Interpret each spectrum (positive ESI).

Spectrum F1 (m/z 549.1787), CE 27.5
85.0292 1
185.0430 1 C6H10NaO5+
189.0520 1
203.0524 5 C6H12NaO6+
207.0623 3 C9H12NaO4+
347.0951 3 C12H20NaO10+
365.1051 30 C12H22NaO11+
387.1259 11 C15H24NaO10+
431.1543 2
549.1783 100 C21H34NaO15+ precursor
Assignment: C21H34NaO15+; most likely C21H34O15 as [M+Na]+. No structure assigned. (p = 0.94).

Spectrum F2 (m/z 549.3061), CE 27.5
93.0704 43 C7H9+
95.0861 67 C7H11+
105.0703 64 C8H9+
107.0858 53 C8H11+
119.0858 62 C9H11+
131.0854 39 C10H11+
133.1012 42 C10H13+
145.1011 53 C11H13+
155.0853 68 C12H11+
157.1011 49 C12H13+
159.1168 47 C12H15+
169.1013 45 C13H13+
171.1170 39 C13H15+
183.1168 39 C14H15+
403.2643 47 C28H35O2+
449.2676 75
467.2791 100 C29H39O5+ loss of CH6O4
485.2897 60 C29H41O6+ loss of CH2O2 + H2O
Assignment: C30H45O9+; most likely C30H44O9 as [M+H]+. No structure assigned. (p = 0.92).

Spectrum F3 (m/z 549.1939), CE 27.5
301.1406 8 C16H22NaO4+
329.1364 2 C17H22NaO5+
463.1932 20 C22H32NaO9+ loss of C3H2O3
505.2039 60 C24H34NaO10+ loss of CO2
506.2072 3
549.1938 100 C25H34NaO12+ precursor
Assignment: Ion formula C25H34NaO12+; adduct and structure open. (p = 0.91).

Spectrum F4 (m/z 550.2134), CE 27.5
69.0342 7 C4H5O+
75.0448 13 C3H7O2+
79.0549 9 C6H7+
85.0291 12 C4H5O2+
91.0547 10 C7H7+
93.0704 89 C7H9+
95.0132 9 C5H3O2+
97.0289 18 C5H5O2+
105.0703 8 C8H9+
111.0808 11 C7H11O+
113.0236 11 C5H5O3+
121.1014 86 C9H13+
123.0078 15
139.1116 13 C9H15O+
141.0183 14 C6H5O4+
149.0961 19 C10H13O+
167.1067 100 C10H15O2+
169.0132 10 C7H5O5+
Assignment: The ion is best explained as C23H36NO14+.

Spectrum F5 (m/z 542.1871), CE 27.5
69.0343 19 C4H5O+
81.0340 12 C5H5O+
85.0291 24 C4H5O2+
97.0288 13 C5H5O2+
121.0649 15 C8H9O+
127.0394 16 C6H7O3+
149.0598 25 C9H9O2+
165.0912 19 C10H13O2+
167.0858 19 C13H11+
177.0548 50 C10H9O3+
185.0970 21 C13H13O+
195.0804 12 C14H11O+
198.0675 58 C13H10O2+•
213.0909 88 C14H13O2+
241.0859 90 C15H13O3+
259.0963 100 C15H15O4+
461.1459 30 C23H25O10+ loss of CH7NO3
489.1391 50 C24H25O11+ loss of 2 H2O + NH3
Assignment: Ion formula C24H32NO13+; adduct and structure open. (p = 0.99).

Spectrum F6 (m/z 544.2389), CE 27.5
85.0291 8 C4H5O2+
95.0860 7 C7H11+
123.0807 11 C8H11O+
127.0388 8 C6H7O3+
135.0805 27 C9H11O+
139.0754 12 C8H11O2+
149.0597 9 C9H9O2+
149.0961 56 C10H13O+
163.1113 7 C11H15O+
172.0881 16 C12H12O+•
173.0960 10 C12H13O+
186.1042 9
187.1117 49 C13H15O+
201.1275 19 C14H17O+
215.1431 29 C15H19O+
233.1536 16 C15H21O2+
243.1382 12 C16H19O2+
261.1484 100 C16H21O3+
Assignment: Best ion formula, uncertain: C25H38NO12+. (p = 0.89).
Ranked candidates for C25H34O12 [M+NH4]+: CC(COC1OC(CO)C(O)C(O)C1O)C1OC(=O)C=C2C3(C)CCC(O)C4(C)C(=O)OC(C34)C3OC213 (16%); Eucalmaidin C, COc1cc(C(=O)O)cc(OC)c1OC1OC(COC(=O)C2=CCC(C(C)(C)O)CC2)C(O)C(O)C1O (13%); something else (71%)

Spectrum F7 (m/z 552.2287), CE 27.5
55.0551 7 C4H7+
67.0549 9 C5H7+
69.0343 8 C4H5O+
71.0499 8 C4H7O+
81.0705 63 C6H9+
85.0290 11 C4H5O2+
93.0702 8 C7H9+
95.0134 6 C5H3O2+
95.0860 14 C7H11+
97.0289 9 C5H5O2+
97.1015 9 C7H13+
123.0080 7
123.1170 61 C9H15+
151.1117 14 C10H15O+
169.1222 100 C10H17O2+
187.1328 95 C10H19O3+
303.0497 27 C15H11O7+
304.0531 41
Assignment: Best ion formula, uncertain: C23H38NO14+. (p = 0.79).

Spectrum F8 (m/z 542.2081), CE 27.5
69.0343 10 C4H5O+
79.0549 15 C6H7+
81.0343 14 C5H5O+
81.0705 32 C6H9+
85.0291 33 C4H5O2+
91.0548 62 C7H7+
95.0497 15 C6H7O+
97.0288 8 C5H5O2+
109.0651 24 C7H9O+
119.0494 65 C8H7O+
121.0287 9 C7H5O2+
127.0392 12 C6H7O3+
137.0597 50 C8H9O2+
145.0497 14 C6H9O4+
147.0441 71 C9H7O2+
163.0600 10 C6H11O5+
165.0548 100 C9H9O3+
183.0653 12 C9H11O4+
Assignment: C21H36NO15+; most likely C21H32O15 as [M+NH4]+. No structure assigned. (p = 0.98).
Ranked candidates for C21H32O15 [M+NH4]+: Rehmannioside A, OCC1OC(OCC2OC(OC3OC=CC4C(O)C5OC5(CO)C34)C(O)C(O)C2O)C(O)C(O)C1O (21%); Melittoside, OCC1=CC(O)C2(OC3OC(CO)C(O)C(O)C3O)C=COC(OC3OC(CO)C(O)C(O)C3O)C12 (6%); OCC1OC(OC2C(O)C(CO)OC(OC3OC=CC4C(O)C5OC5(CO)C34)C2O)C(O)C(O)C1O (4%); OCC1OC(OC2OC=CC3C(OC4OC(CO)C(O)C(O)C4O)C4OC4(CO)C23)C(O)C(O)C1O (4%); something else (65%)

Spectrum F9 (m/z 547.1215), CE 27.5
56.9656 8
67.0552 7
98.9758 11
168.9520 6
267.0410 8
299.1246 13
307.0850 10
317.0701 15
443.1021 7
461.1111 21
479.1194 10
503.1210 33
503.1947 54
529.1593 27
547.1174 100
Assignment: No annotation.

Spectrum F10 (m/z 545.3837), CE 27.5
55.0551 40 C4H7+
67.0550 79 C5H7+
79.0549 47 C6H7+
81.0341 28 C5H5O+
81.0705 75 C6H9+
91.0548 45 C7H7+
93.0704 41 C7H9+
95.0496 30 C6H7O+
95.0860 45 C7H11+
105.0701 40 C8H9+
107.0858 34 C8H11+
109.1015 27 C8H13+
119.0858 30 C9H11+
131.0855 33 C10H11+
133.1011 27 C10H13+
267.1592 28 C15H23O4+
527.3729 61 C33H51O5+ loss of H2O
545.3840 100 C33H53O6+ precursor
Assignment: Ion formula C33H53O6+; adduct and structure open. (p = 0.94).

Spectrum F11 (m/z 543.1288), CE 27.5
68.9979 70 C3HO2+
103.0548 5 C8H7+
105.0703 22 C8H9+
131.0492 16 C9H7O+
139.0025 9
166.9974 12
169.0131 11 C7H5O5+
185.0081 100 C7H5O6+
213.0029 9 C8H5O7+
271.0599 70 C15H11O5+
273.0753 8 C15H13O5+
288.9979 11
299.0553 5 C16H11O6+
316.9926 6
365.1528 9
393.0609 4 C21H13O8+
411.0711 5 C21H15O9+
421.0553 11 C22H13O9+
Assignment: C30H23O10+; most likely C30H22O10 as [M+H]+. No structure assigned. (p = 0.98).

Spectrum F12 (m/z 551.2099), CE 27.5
70.0661 2
95.0110 2 C3H4NaO2+
149.0962 3 C10H13O+
185.0424 2
227.0521 2
241.1065 1
243.0472 2
303.1571 5 C16H24NaO4+
331.1512 2 C17H24NaO5+
338.7759 1
465.2093 16 C22H34NaO9+ loss of C3H2O3
507.2203 49 C24H36NaO10+ loss of CO2
522.7811 2
536.7797 2
551.2098 100 C25H36NaO12+ precursor
Assignment: C25H36NaO12+; most likely C25H36O12 as [M+Na]+. No structure assigned. (p = 0.97).

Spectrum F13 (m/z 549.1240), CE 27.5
65.0394 6 C5H5+
85.0290 4 C4H5O2+
89.0391 14 C7H5+
117.0337 32 C8H5O+
145.0284 58 C9H5O2+
149.0597 9 C9H9O2+
163.0390 4 C9H7O3+
171.0652 5 C8H11O4+
177.0546 100 C10H9O3+
181.0494 81 C9H9O4+
Assignment: Best ion formula, uncertain: C25H25O14+. (p = 0.87).

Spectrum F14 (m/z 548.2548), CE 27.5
57.0344 24 C3H5O+
61.0292 29 C2H5O2+
69.0342 39 C4H5O+
73.0291 64 C3H5O2+
81.0340 7 C5H5O+
85.0290 100 C4H5O2+
91.0394 24 C3H7O3+
97.0289 74 C5H5O2+
115.0392 48 C5H7O3+
127.0391 33 C6H7O3+
133.0496 17 C5H9O4+
145.0494 60 C6H9O4+
163.0388 11 C9H7O3+
163.0602 58 C6H11O5+
223.0620 7
241.0705 7 C11H13O6+
259.0823 8 C11H15O7+
295.1027 17 C11H19O9+
Assignment: C21H42NO15+; most likely C21H38O15 as [M+NH4]+. No structure assigned. Likely class: Organooxygen compounds. (p = 0.99).

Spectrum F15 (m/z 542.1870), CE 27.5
81.0341 5 C5H5O+
81.0705 5 C6H9+
85.0290 9 C4H5O2+
89.0391 4 C7H5+
95.0861 5 C7H11+
109.1016 4
117.0337 4 C8H5O+
123.1171 4
135.0440 12 C8H7O2+
145.0285 10 C9H5O2+
163.0389 100 C9H7O3+
165.0909 4 C10H13O2+
169.1222 9 C10H17O2+
181.0496 5 C9H9O4+
187.1328 8 C10H19O3+
201.1114 4
307.0810 4
325.0909 5
Assignment: C24H32NO13+; most likely C24H28O13 as [M+NH4]+. No structure assigned. (p = 0.99).
Ranked candidates for C24H28O13 [M+NH4]+: 6'-O-Caffeoylcatalpol, O=C(C=Cc1ccc(O)c(O)c1)OCC1OC(OC2OC=CC3C(O)C4OC4(CO)C23)C(O)C(O)C1O (8%); O=C(C=Cc1ccc(O)c(O)c1)OCC1OC(OCC(O)C(O)c2ccc(O)c(O)c2)C(O)C(O)C1O (in silico) (7%); something else (85%)

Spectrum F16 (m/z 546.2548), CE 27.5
91.0546 4
117.0698 4
119.0857 10 C9H11+
149.0962 100 C10H13O+
245.1535 4 C16H21O2+
Assignment: Formula only (level 4): C25H36O12, [M+NH4]+.

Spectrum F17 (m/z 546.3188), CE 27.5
67.0550 9 C5H7+
69.0706 9 C5H9+
81.0705 13 C6H9+
93.0703 7 C7H9+
95.0860 9 C7H11+
105.0703 9 C8H9+
107.0858 9 C8H11+
109.0651 8 C7H9O+
119.0858 10 C9H11+
123.0805 16 C8H11O+
133.1010 9 C10H13+
135.0805 9 C9H11O+
175.1481 8 C13H19+
179.1429 25 C12H19O+
289.2160 8 C19H29O2+
331.2632 14 C22H35O2+
387.2890 7 C25H39O3+
405.2996 100 C25H41O4+
Assignment: Ion formula C27H49NO8P+; adduct and structure open. Likely class: Glycerophospholipids. (p = 0.96).

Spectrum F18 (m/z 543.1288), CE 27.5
68.9979 80 C3HO2+
103.0546 6 C8H7+
105.0703 23 C8H9+
131.0492 13 C9H7O+
139.0027 10
149.0233 4 C8H5O3+
166.9974 9
169.0131 12 C7H5O5+
185.0081 100 C7H5O6+
213.0029 8 C8H5O7+
271.0599 72 C15H11O5+
273.0753 8 C15H13O5+
288.9979 8
299.0548 5 C16H11O6+
316.9921 5
411.0708 3
421.0552 10 C22H13O9+
Assignment: C30H23O10+; most likely C30H22O10 as [M+H]+. No structure assigned. (p = 0.98).

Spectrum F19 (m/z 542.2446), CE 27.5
55.0550 5 C4H7+
67.0550 13 C5H7+
69.0342 6 C4H5O+
81.0705 7 C6H9+
85.0290 17 C4H5O2+
93.0704 9 C7H9+
95.0860 46 C7H11+
97.0291 6 C5H5O2+
99.0446 5 C5H7O2+
109.1015 67 C8H13+
119.0858 5 C9H11+
137.0961 35 C9H13O+
145.0494 7 C6H9O4+
147.0805 6 C10H11O+
155.1065 25 C9H15O2+
165.0911 100 C10H13O2+
183.1017 93 C10H15O3+
201.1122 35 C10H17O4+
Assignment: C22H40NO14+; most likely C22H36O14 as [M+NH4]+. No structure assigned. (p = 0.96).

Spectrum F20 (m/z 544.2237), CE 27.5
61.0292 20 C2H5O2+
73.0291 12 C3H5O2+
79.0551 7 C6H7+
81.0341 36 C5H5O+
85.0289 38 C4H5O2+
91.0395 23 C3H7O3+
93.0705 13 C7H9+
95.0499 8 C6H7O+
97.0288 16 C5H5O2+
107.0499 7 C7H7O+
109.0287 6 C6H5O2+
121.0649 21 C8H9O+
127.0395 10 C6H7O3+
145.0492 18 C6H9O4+
149.0598 38 C9H9O2+
163.0386 8 C9H7O3+
163.0602 35 C6H11O5+
167.0703 100 C9H11O3+
Assignment: C21H38NO15+; most likely C21H34O15 as [M+NH4]+. No structure assigned. (p = 0.99).

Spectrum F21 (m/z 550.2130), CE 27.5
55.0187 6 C3H3O+
61.0292 8 C2H5O2+
69.0342 36 C4H5O+
73.0291 7 C3H5O2+
81.0341 22 C5H5O+
85.0290 100 C4H5O2+
87.0082 47 C3H3O3+
97.0289 37 C5H5O2+
99.0444 12 C5H7O2+
105.0186 81 C3H5O4+
105.0701 6 C8H9+
109.0287 30 C6H5O2+
127.0391 78 C6H7O3+
145.0495 29 C6H9O4+
159.0287 11 C6H7O5+
213.0909 7 C14H13O2+
231.0498 33 C9H11O7+
249.0605 11 C9H13O8+
Assignment: C23H36NO14+; most likely C23H32O14 as [M+NH4]+. No structure assigned. (p = 0.96).

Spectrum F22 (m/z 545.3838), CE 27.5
55.0551 51 C4H7+
67.0550 93 C5H7+
79.0549 64 C6H7+
81.0341 32 C5H5O+
81.0706 89 C6H9+
91.0548 49 C7H7+
93.0704 61 C7H9+
95.0497 31 C6H7O+
95.0860 58 C7H11+
105.0703 44 C8H9+
107.0859 41 C8H11+
109.1015 35 C8H13+
119.0858 40 C9H11+
131.0856 36 C10H11+
133.1011 29 C10H13+
145.1013 29 C11H13+
527.3724 70 C33H51O5+ loss of H2O
545.3826 100 C33H53O6+ precursor
Assignment: Ion formula C33H53O6+; adduct and structure open. (p = 0.94).

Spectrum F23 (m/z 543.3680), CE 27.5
55.0551 17 C4H7+
67.0550 41 C5H7+
79.0549 58 C6H7+
81.0705 43 C6H9+
91.0547 27 C7H7+
93.0704 71 C7H9+
95.0497 14 C6H7O+
95.0860 48 C7H11+
105.0702 18 C8H9+
107.0859 41 C8H11+
117.0701 15 C9H9+
119.0857 17 C9H11+
121.1014 24 C9H13+
135.1169 49 C10H15+
145.1012 30 C11H13+
163.1117 57 C11H15O+
227.1276 100 C12H19O4+
543.3691 48 C33H51O6+ precursor
Assignment: Ion formula C33H51O6+; adduct and structure open. (p = 0.94).

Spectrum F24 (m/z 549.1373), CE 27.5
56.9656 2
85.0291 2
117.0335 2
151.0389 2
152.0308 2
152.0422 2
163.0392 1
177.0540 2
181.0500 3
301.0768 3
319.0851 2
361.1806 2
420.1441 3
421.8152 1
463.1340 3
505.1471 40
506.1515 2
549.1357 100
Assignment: No annotation.

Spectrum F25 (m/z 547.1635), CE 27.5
61.0292 1 C2H5O2+
97.0288 1 C5H5O2+
185.0422 1 C6H10NaO5+
201.0368 1 C6H10NaO6+
203.0526 4 C6H12NaO6+
205.0476 1 C9H10NaO4+
223.0580 1 C9H12NaO5+
245.0496 1
285.0952 1 C11H18NaO7+
305.0844 1 C10H18NaO9+
347.0943 2 C12H20NaO10+
365.1054 12 C12H22NaO11+
367.0994 1 C15H20NaO9+
385.0605 1 C10H18NaO14+
385.1104 11 C15H22NaO10+
447.1463 2
547.1632 100 C21H32NaO15+ precursor
Assignment: C21H32NaO15+; most likely C21H32O15 as [M+Na]+. No structure assigned. (p = 0.99).
Ranked candidates for C21H32O15 [M+Na]+: Rehmannioside A, OCC1OC(OCC2OC(OC3OC=CC4C(O)C5OC5(CO)C34)C(O)C(O)C2O)C(O)C(O)C1O (12%); OCC1OC(OC2C(O)C(CO)OC(OC3OC=CC4C(O)C5OC5(CO)C34)C2O)C(O)C(O)C1O (8%); something else (80%)

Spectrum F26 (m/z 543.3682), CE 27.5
55.0551 22 C4H7+
67.0551 53 C5H7+
69.0707 20 C5H9+
79.0549 61 C6H7+
81.0706 54 C6H9+
91.0548 39 C7H7+
93.0704 70 C7H9+
95.0860 53 C7H11+
104.1074 19
105.0703 30 C8H9+
107.0859 45 C8H11+
119.0857 23 C9H11+
121.1015 22 C9H13+
135.1169 45 C10H15+
145.1012 34 C11H13+
163.1118 53 C11H15O+
227.1277 100 C12H19O4+
543.3680 69 C33H51O6+ precursor
Assignment: Ion formula C33H51O6+; adduct and structure open. (p = 0.94).

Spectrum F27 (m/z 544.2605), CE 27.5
70.0659 9
79.0550 16 C6H7+
81.0705 13 C6H9+
85.0290 19 C4H5O2+
91.0549 11 C7H7+
93.0704 50 C7H9+
95.0861 26 C7H11+
97.0288 17 C5H5O2+
107.0857 9 C8H11+
111.0808 8 C7H11O+
121.1014 42 C9H13+
130.0654 8
131.0856 18 C10H11+
137.0962 19 C9H13O+
149.0962 26 C10H13O+
167.1068 79 C10H15O2+
185.1173 100 C10H17O3+
203.1279 15 C10H19O4+
Assignment: C22H42NO14+; most likely C22H38O14 as [M+NH4]+. No structure assigned. (p = 0.98).

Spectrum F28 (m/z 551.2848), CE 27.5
69.0342 35 C4H5O+
81.0341 43 C5H5O+
85.0290 67 C4H5O2+
87.0082 39 C3H3O3+
95.0860 25 C7H11+
97.0288 31 C5H5O2+
109.0287 38 C6H5O2+
119.0857 35 C9H11+
127.0390 49 C6H7O3+
133.1012 25 C10H13+
147.1167 40 C11H15+
159.1168 44 C12H15+
161.1324 45 C12H17+
173.1324 38 C13H17+
187.1481 33 C14H19+
257.2262 56 C19H29+
303.2316 100 C20H31O2+
505.2791 45 C28H41O8+ loss of CH2O2
Assignment: C29H43O10+; most likely C29H42O10 as [M+H]+. No structure assigned. (p = 0.84).
Ranked candidates for C29H42O10 [M+H]+: C=C1CC23CCC4C(C)(C(=O)OC5OC(COC(=O)CC(=O)O)C(O)C(O)C5O)CCCC4(C)C2CCC1C3 (26%); something else (74%)

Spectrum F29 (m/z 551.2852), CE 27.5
69.0342 32 C4H5O+
81.0341 40 C5H5O+
85.0290 69 C4H5O2+
87.0083 32 C3H3O3+
95.0860 24 C7H11+
97.0288 27 C5H5O2+
109.0287 29 C6H5O2+
119.0858 24 C9H11+
127.0390 50 C6H7O3+
147.1168 33 C11H15+
159.0287 24 C6H7O5+
159.1169 52 C12H15+
161.1325 41 C12H17+
173.1324 34 C13H17+
187.1479 26 C14H19+
257.2263 45 C19H29+
303.2313 100 C20H31O2+
505.2793 51 C28H41O8+ loss of CH2O2
Assignment: Ion formula C29H43O10+; adduct and structure open. (p = 0.93).
Ranked candidates for C29H42O10 [M+H]+: C=C1CC23CCC4C(C)(C(=O)OC5OC(COC(=O)CC(=O)O)C(O)C(O)C5O)CCCC4(C)C2CCC1C3 (21%); something else (79%)

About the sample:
Study organism: Leonurus japonicus
Mass spectrometer: Q Exactive
Data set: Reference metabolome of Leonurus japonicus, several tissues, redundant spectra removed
